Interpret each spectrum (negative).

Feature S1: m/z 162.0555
118.0310 : 100 = C7H4NO- loss of C2H4O | 132.0462 : 37 = C8H6NO- loss of CH2O | 131.0353 : 19 | 77.0393 : 11 = C6H5- loss of C3H3NO2 | 105.0233 : 11
Result: Tentative composition C9H8NO2-. RT 248 s. Energy setting: 45.

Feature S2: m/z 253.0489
195.0440 : 100 = C13H7O2- loss of C2H2O2 | 132.0215 : 79 | 167.0494 : 45 = C12H7O- loss of C3H2O3 | 223.0380 : 41 | 133.0280 : 22 |
208.0519 : 19 | 196.0481 : 18 | 180.0573 : 17 | 91.0190 : 12 | 104.0266 : 12 |
224.0438 : 8 | 117.0343 : 7 = C8H5O- | 168.0533 : 6 | 141.0343 : 6 | 209.0554 : 5 |
182.0369 : 4 | 154.0422 : 4
Result: Likely formula C15H10O4 ([M-H]-, ion C15H9O4-). RT 400 s. Energy setting: 45.

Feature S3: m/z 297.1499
183.0114 : 100 = C8H7O3S- | 119.0500 : 46 = C8H7O- | 184.0155 : 12 | 120.0543 : 5 | 169.0296 : 5 |
197.0254 : 5 | 185.0228 : 5 | 141.0340 : 5 | 165.0341 : 4 | 154.0418 : 4 |
185.0075 : 4 | 137.0390 : 3 | 182.0370 : 3 | 155.9869 : 3
Result: Likely formula C16H26O3S ([M-H]-, ion C16H25O3S-). Class: Benzene and substituted derivatives. RT 528 s. Energy setting: 45.

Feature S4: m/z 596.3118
160.0400 : 100 | 188.0344 : 91 | 144.0453 : 81 | 162.0553 : 81 | 132.0454 : 24 |
596.3141 : 18 = C29H39FN9O4- (precursor) | 283.2604 : 12 = C14H31N6- | 189.0371 : 12 | 161.0439 : 11 | 578.3027 : 11 = C29H37FN9O3- loss of H2O |
152.9955 : 9 | 206.0460 : 9 | 145.0478 : 8 | 163.0589 : 7 | 579.3054 : 4 |
241.0104 : 4 | 281.2444 : 4 | 133.0495 : 3
Result: C29H39FN9O4- fits the precursor and fragments; [M-H]- of C29H40FN9O4. Structure not assigned. RT 535 s. Energy setting: 45.

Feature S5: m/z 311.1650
183.0114 : 100 = C8H7O3S- | 119.0500 : 53 = C8H7O- | 184.0144 : 8 | 120.0530 : 4 | 197.0271 : 3
Result: Likely formula C17H28O3S ([M-H]-, ion C17H27O3S-). RT 542 s. Energy setting: 45.
Candidates for C17H28O3S [M-H]-, with the chance of each: 4-undecan-3-ylbenzenesulfonic acid, CCCCCCCCC(CC)c1ccc(S(=O)(=O)O)cc1, p=13%; 4-undecan-6-ylbenzenesulfonic acid, CCCCCC(CCCCC)c1ccc(S(=O)(=O)O)cc1, p=11%; C11-LAS, CCCCCCC(CCCC)c1ccc(S(=O)(=O)O)cc1, p=7%; 4-undecan-2-ylbenzenesulfonic acid, CCCCCCCCCC(C)c1ccc(S(=O)(=O)O)cc1, p=7%; none of these, p=62%

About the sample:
Instrument: Waters SYNAPT G2-S
